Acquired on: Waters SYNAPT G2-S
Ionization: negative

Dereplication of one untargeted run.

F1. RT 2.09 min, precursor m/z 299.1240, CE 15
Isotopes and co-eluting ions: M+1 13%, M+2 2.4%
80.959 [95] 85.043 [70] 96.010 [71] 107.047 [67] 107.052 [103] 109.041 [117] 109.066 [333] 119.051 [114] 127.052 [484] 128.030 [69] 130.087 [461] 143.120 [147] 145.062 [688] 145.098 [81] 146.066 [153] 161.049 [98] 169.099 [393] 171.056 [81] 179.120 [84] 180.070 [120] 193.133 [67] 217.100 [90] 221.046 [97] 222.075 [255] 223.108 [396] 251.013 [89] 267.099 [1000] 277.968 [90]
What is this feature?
Ion C13H19N2O6-, likely [M-H]- of C13H20N2O6; structure open. Likely class: Carboxylic acids and derivatives. Estimated probability 0.91.
Annotated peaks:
96.010 C4H2NO2-
107.047 C2H7N2O3-
109.041 C5H5N2O-
109.066 C7H9O-
119.051 C8H7O-
127.052 C5H7N2O2-
130.087 C6H12NO2-
143.120 C7H15N2O-
145.062 C5H9N2O3-
145.098 C6H13N2O2-
169.099 C8H13N2O2-
171.056 C10H7N2O-
179.120 C10H15N2O-
217.100 C12H13N2O2-
221.046 C11H9O5-
223.108 C11H15N2O3-
267.099 C12H15N2O5-

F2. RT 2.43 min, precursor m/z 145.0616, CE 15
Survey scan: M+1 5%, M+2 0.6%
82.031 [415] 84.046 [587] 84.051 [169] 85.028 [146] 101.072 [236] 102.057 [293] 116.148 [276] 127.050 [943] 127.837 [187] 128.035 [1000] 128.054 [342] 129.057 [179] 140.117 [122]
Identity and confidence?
Ion C5H9N2O3-, likely [M-H]- of C5H10N2O3; structure open. Estimated probability 0.94.
Structure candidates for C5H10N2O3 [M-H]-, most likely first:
Glutamine, NC(=O)CCC(N)C(=O)O: 16%
N(4)-methyl-asparagine, CNC(=O)CC(N)C(=O)O: 4%
other: 80%
Annotated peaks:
82.031 C4H4NO-
84.046 C4H6NO-
85.028 C4H5O2-
101.072 C4H9N2O-
102.057 C4H8NO2-
127.050 C5H7N2O2-
128.035 C5H6NO3-

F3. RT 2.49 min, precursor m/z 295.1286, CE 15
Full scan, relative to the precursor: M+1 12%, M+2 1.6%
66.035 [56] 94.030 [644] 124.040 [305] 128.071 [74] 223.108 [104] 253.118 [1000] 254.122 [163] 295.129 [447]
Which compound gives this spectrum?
Ion C14H19N2O5-, likely [M-H]- of C14H20N2O5; structure open. Likely class: Carboxylic acids and derivatives. Estimated probability 0.99.
Structure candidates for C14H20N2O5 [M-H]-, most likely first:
CC(=O)NC(CCCCn1c(C=O)ccc1CO)C(=O)O (in silico): 19%
other: 81%
Annotated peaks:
66.035 C4H4N-
94.030 C5H4NO-
124.040 C6H6NO2-
128.071 C6H10NO2-
223.108 C11H15N2O3-
253.118 C12H17N2O4-
295.129 C14H19N2O5- precursor

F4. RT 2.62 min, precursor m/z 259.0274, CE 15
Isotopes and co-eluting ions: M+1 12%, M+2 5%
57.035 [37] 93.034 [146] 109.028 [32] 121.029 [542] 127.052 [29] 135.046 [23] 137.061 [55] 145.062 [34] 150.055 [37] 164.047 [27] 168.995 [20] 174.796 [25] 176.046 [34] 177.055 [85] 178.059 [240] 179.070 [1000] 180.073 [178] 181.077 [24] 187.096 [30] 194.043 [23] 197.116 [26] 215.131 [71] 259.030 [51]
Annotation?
Ion C10H11O6S-, likely [M-H]- of C10H12O6S; structure open. Likely class: Organic sulfuric acids and derivatives. Estimated probability 0.96.
Structure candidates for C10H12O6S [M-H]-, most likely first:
CC(=O)CCc1ccc(OS(=O)(=O)O)c(O)c1 (in silico): 6%
CC(=O)CCc1ccc(O)c(OS(=O)(=O)O)c1 (in silico): 5%
other: 89%
Annotated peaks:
93.034 C6H5O-
121.029 C7H5O2-
137.061 C8H9O2-
177.055 C10H9O3-
179.070 C10H11O3-
259.030 C10H11O6S- precursor

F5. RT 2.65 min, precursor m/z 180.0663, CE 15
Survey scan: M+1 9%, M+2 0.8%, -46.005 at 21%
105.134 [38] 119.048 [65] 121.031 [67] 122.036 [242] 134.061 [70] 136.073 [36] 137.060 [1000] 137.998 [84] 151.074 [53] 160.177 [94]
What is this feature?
The ion is C9H10NO3-. Estimated probability 1.00.
Annotated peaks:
121.031 C7H5O2-
134.061 C8H8NO-
137.060 C8H9O2-

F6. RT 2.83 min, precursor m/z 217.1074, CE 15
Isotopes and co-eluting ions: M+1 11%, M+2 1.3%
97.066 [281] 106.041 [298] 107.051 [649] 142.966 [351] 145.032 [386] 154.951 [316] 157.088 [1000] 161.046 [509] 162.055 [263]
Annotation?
The ion is C10H17O5-. Estimated probability 0.99.
Annotated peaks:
97.066 C6H9O-
107.051 C7H7O-
157.088 C8H13O3-
161.046 C6H9O5-

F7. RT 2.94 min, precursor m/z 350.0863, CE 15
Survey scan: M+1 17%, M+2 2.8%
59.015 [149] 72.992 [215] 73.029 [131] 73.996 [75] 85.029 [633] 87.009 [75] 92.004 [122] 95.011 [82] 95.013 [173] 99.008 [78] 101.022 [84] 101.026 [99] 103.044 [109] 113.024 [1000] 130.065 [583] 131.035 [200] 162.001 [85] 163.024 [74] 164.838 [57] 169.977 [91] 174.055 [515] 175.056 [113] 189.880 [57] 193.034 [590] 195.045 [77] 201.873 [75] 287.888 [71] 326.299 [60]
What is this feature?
Ion C16H16NO8-, likely [M-H]- of C16H17NO8; structure open. Estimated probability 0.91.
Structure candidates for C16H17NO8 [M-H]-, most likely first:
Indolylacetylglucuronide, O=C(Cc1c[nH]c2ccccc12)OC1OC(C(=O)O)C(O)C(O)C1O: 13%
other: 87%
Annotated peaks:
59.015 C2H3O2-
72.992 C2HO3-
73.029 C3H5O2-
85.029 C4H5O2-
87.009 C3H3O3-
95.013 C5H3O2-
99.008 C4H3O3-
113.024 C5H5O3-
131.035 C5H7O4-
163.024 C5H7O6-
174.055 C10H8NO2-
193.034 C6H9O7-
195.045 C13H7O2-

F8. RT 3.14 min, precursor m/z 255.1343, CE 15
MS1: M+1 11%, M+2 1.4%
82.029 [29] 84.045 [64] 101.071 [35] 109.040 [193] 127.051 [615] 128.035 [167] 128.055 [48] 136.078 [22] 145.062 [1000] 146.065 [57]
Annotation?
Ion C12H19N2O4-, likely [M-H]- of C12H20N2O4; structure open. Likely class: Carboxylic acids and derivatives. Estimated probability 0.98.
Structure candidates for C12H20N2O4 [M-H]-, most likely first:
5-amino-2-(hept-3-enoylamino)-5-oxopentanoic acid, CCCC=CCC(=O)NC(CCC(N)=O)C(=O)O (in silico): 14%
N(2)-[(2E)-3-methylhex-2-enoyl]-glutamine, CCCC(C)=CC(=O)NC(CCC(N)=O)C(=O)O: 11%
other: 75%
Annotated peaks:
84.045 C4H6NO-
109.040 C5H5N2O-
127.051 C5H7N2O2-
128.035 C5H6NO3-
145.062 C5H9N2O3-

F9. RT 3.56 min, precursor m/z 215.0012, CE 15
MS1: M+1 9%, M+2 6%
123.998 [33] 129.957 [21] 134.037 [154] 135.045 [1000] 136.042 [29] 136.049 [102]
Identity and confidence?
Ion C8H7O5S-, likely [M-H]- of C8H8O5S; structure open. Estimated probability 0.99.
Structure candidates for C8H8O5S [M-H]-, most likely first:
(5-ethenyl-2-hydroxyphenyl)oxidanesulfonic acid, C=Cc1ccc(O)c(OS(=O)(=O)O)c1: 21%
(4-ethenyl-2-hydroxyphenyl) hydrogen sulfate, C=Cc1ccc(OS(=O)(=O)O)c(O)c1 (in silico): 5%
other: 74%
Annotated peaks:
135.045 C8H7O2-

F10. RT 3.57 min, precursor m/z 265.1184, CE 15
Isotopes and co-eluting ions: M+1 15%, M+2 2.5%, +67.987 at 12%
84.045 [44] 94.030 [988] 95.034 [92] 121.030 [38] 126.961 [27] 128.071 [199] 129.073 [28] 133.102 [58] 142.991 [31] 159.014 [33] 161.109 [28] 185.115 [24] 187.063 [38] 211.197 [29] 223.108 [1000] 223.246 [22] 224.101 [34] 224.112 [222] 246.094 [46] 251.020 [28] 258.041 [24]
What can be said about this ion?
Ion C13H17N2O4-, likely [M-H]- of C13H18N2O4; structure open. Estimated probability 0.87.
Structure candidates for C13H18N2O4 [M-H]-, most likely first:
CC(=O)NC(CCCCn1cccc1C=O)C(=O)O (in silico): 19%
CC(=O)NC(CCCCn1ccccc1=O)C(=O)O (in silico): 3%
other: 78%
Annotated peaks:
84.045 C4H6NO-
94.030 C5H4NO-
128.071 C6H10NO2-
133.102 C10H13-
223.108 C11H15N2O3-

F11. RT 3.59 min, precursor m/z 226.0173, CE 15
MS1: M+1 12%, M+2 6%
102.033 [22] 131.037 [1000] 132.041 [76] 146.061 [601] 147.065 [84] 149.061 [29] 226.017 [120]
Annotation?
Ion formula probably C9H8NO4S-. Estimated probability 0.87.
Annotated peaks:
146.061 C9H8NO-
226.017 C9H8NO4S- precursor

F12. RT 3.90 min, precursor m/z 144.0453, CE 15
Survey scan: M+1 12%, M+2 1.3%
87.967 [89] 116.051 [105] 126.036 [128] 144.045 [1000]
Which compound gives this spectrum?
Ion C9H6NO-, likely [M-H]- of C9H7NO; structure open. Estimated probability 0.97.
Structure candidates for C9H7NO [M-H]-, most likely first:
Indole-3-carboxaldehyde, O=Cc1c[nH]c2ccccc12: 37%
6-aminoinden-4-one, NC1=CC(=O)C2=CC=CC2=C1: 4%
2-(3-isocyanophenyl)acetaldehyde, [C-]#[N+]c1cccc(CC=O)c1: 4%
other: 55%
Annotated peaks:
116.051 C8H6N-
144.045 C9H6NO- precursor

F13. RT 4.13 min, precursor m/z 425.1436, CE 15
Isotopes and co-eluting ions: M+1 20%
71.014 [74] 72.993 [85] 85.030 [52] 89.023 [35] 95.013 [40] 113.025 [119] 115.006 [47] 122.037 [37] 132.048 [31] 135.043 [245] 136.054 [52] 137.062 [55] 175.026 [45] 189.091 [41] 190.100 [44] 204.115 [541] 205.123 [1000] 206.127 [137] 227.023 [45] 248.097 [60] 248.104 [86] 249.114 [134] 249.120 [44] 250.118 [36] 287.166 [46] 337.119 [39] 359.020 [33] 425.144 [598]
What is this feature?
Ion C20H25O10-, likely [M-H]- of C20H26O10; structure open. Likely class: Organooxygen compounds. Estimated probability 0.92.
Structure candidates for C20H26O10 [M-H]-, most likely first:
delta-CEHC glucuronide, Cc1cc(OC2OC(C(=O)O)C(O)C(O)C2O)cc2c1OC(C)(CCC(=O)O)CC2: 43%
CC(=CCC(=O)O)CCc1cc(O)c(C)cc1OC1OC(C(=O)O)C(O)C(O)C1O (in silico): 4%
other: 53%
Annotated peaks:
71.014 C3H3O2-
72.993 C2HO3-
85.030 C4H5O2-
113.025 C5H5O3-
137.062 C8H9O2-
175.026 C6H7O6-
189.091 C12H13O2-
205.123 C13H17O2-
249.114 C14H17O4-
425.144 C20H25O10- precursor

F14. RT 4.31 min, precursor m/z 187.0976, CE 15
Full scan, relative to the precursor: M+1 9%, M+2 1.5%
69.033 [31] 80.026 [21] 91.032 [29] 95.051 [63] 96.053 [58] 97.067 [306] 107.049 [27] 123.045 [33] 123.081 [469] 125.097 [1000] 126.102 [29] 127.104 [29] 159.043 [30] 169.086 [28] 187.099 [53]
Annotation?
[M-H]- of Azelaic acid (C9H16O4); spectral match. C(CCCCCC(=O)O)CC(=O)O. (Lipids and lipid-like molecules > Fatty Acyls).
Annotated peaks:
95.051 C6H7O-
97.067 C6H9O-
123.081 C8H11O-
125.097 C8H13O-
169.086 C9H13O3-
187.099 C9H15O4- precursor

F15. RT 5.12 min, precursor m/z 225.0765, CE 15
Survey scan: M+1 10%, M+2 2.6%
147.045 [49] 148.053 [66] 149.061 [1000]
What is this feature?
Ion C11H13O5-, likely [M-H]- of C11H14O5; structure open. Estimated probability 0.71.
Annotated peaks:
147.045 C9H7O2-
149.061 C9H9O2-

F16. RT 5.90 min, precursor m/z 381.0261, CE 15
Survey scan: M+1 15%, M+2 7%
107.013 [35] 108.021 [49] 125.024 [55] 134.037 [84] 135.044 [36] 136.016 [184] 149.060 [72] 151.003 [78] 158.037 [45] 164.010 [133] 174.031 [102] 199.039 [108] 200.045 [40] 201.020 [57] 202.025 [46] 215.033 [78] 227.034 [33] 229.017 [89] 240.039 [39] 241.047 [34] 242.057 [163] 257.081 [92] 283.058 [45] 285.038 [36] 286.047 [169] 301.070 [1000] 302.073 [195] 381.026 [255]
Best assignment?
Ion C16H13O9S-, likely [M-H]- of C16H14O9S; structure open. Estimated probability 0.99.
Structure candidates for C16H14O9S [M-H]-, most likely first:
hesperetin 3'-O-sulfate, COc1ccc(C2CC(=O)c3c(O)cc(O)cc3O2)cc1OS(=O)(=O)O: 11%
COc1cc(C2CC(=O)c3c(O)cc(O)cc3O2)ccc1OS(=O)(=O)O (in silico): 3%
other: 86%
Annotated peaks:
125.024 C6H5O3-
149.060 C9H9O2-
199.039 C12H7O3-
229.017 C9H9O5S-
257.081 C15H13O4-
301.070 C16H13O6-
381.026 C16H13O9S- precursor

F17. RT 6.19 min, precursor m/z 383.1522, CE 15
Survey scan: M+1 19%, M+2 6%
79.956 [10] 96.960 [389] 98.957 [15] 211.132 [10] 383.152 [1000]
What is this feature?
Ion C19H27O6S-, likely [M-H]- of C19H28O6S; structure open. Likely class: Steroids and steroid derivatives. Estimated probability 0.96.
Structure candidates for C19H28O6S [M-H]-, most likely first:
3beta-sulfooxy-16alpha-hydroxy-androst-5-en-17-one, CC12CCC3C(CC=C4CC(OS(=O)(=O)O)CCC43C)C1CC(O)C2=O: 19%
CC12CCC3C(C(O)C=C4CC(OS(=O)(=O)O)CCC43C)C1CCC2=O: 6%
11-ketoetiocholanolone sulfate, CC12CC(=O)C3C(CCC4CC(OS(=O)(=O)O)CCC43C)C1CCC2=O: 5%
19-hydroxy-17-oxoandrost-5-en-3-yl sulfuric acid, CC12CCC3C(CC=C4CC(OS(=O)(=O)O)CCC43CO)C1CCC2=O: 4%
CC12CCC3C(CC=C4CC(O)(OS(=O)(=O)O)CCC43C)C1CCC2=O: 4%
other: 62%
Annotated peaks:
96.960 HO4S-
383.152 C19H27O6S- precursor

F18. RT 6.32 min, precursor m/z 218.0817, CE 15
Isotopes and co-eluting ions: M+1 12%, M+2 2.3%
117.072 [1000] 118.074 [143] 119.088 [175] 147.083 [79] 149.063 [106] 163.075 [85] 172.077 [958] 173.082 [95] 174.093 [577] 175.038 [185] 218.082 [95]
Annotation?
The ion is C12H12NO3-. Likely class: Carboxylic acids and derivatives. Estimated probability 0.98.
Annotated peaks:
117.072 C9H9-
147.083 C10H11O-
172.077 C11H10NO-
174.093 C11H12NO-
218.082 C12H12NO3- precursor

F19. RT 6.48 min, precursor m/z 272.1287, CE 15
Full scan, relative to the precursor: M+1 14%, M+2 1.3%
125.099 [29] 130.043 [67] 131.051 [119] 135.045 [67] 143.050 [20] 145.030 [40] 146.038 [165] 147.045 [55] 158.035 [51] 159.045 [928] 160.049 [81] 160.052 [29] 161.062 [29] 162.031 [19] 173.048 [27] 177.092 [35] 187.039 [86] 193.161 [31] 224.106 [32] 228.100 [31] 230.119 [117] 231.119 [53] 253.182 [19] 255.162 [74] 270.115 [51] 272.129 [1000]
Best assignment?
The ion is C16H18NO3-. Estimated probability 1.00.
Annotated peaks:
131.051 C9H7O-
135.045 C8H7O2-
145.030 C9H5O2-
147.045 C9H7O2-
159.045 C10H7O2-
187.039 C11H7O3-
230.119 C14H16NO2-
272.129 C16H18NO3- precursor

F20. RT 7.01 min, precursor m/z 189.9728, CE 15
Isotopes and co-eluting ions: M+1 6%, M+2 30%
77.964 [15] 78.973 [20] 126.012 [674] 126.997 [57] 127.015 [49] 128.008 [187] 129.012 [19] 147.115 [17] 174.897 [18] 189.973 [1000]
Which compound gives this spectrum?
Ion C6H5ClNO2S-, likely [M-H]- of C6H6ClNO2S; structure open. Likely class: Benzene and substituted derivatives. Estimated probability 1.00.
Structure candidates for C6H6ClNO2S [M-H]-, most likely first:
4-Chlorobenzenesulfonamide, NS(=O)(=O)c1ccc(Cl)cc1: 17%
other: 83%
Annotated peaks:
126.012 C6H5ClN-
126.997 C6H4ClO-
189.973 C6H5ClNO2S- precursor

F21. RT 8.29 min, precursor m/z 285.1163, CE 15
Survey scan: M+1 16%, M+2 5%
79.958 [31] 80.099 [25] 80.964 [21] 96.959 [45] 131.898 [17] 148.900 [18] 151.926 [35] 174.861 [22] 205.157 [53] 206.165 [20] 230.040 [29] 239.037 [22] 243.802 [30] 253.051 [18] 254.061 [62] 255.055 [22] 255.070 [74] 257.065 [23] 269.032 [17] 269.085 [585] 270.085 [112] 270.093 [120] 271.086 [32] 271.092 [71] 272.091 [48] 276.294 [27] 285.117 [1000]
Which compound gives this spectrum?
Ion C14H21O4S-, likely [M-H]- of C14H22O4S; structure open. Likely class: Benzene and substituted derivatives. Estimated probability 0.95.
Structure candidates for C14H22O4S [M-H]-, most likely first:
3,5-ditert-butyl-4-hydroxybenzenesulfonic acid, CC(C)(C)c1cc(S(=O)(=O)O)cc(C(C)(C)C)c1O: 29%
other: 71%
Annotated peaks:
96.959 HO4S-
255.070 C12H15O4S-
269.085 C13H17O4S-
285.117 C14H21O4S- precursor

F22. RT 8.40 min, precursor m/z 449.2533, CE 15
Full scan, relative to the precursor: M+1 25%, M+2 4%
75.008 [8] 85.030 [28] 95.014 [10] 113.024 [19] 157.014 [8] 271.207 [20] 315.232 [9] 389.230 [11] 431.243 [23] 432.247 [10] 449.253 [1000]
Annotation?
Ion formula probably C25H37O7-. Estimated probability 0.68.
Annotated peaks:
75.008 C2H3O3-
85.030 C4H5O2-
95.014 C5H3O2-
113.024 C5H5O3-
157.014 C6H5O5-
271.207 C19H27O-
315.232 C21H31O2-
389.230 C23H33O5-
431.243 C25H35O6-
449.253 C25H37O7- precursor

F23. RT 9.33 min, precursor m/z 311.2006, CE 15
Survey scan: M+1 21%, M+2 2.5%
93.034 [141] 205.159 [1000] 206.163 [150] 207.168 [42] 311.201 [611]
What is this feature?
Ion C21H27O2-, likely [M-H]- of C21H28O2; structure open. Likely class: Benzene and substituted derivatives. Estimated probability 0.98.
Structure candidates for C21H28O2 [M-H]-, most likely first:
CC(C)(C)c1cc(Cc2ccccc2O)c(O)c(C(C)(C)C)c1 (in silico): 14%
2,6-ditert-butyl-4-[(2-hydroxyphenyl)methyl]phenol, CC(C)(C)c1cc(Cc2ccccc2O)cc(C(C)(C)C)c1O: 9%
other: 77%
Annotated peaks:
93.034 C6H5O-
205.159 C14H21O-
311.201 C21H27O2- precursor
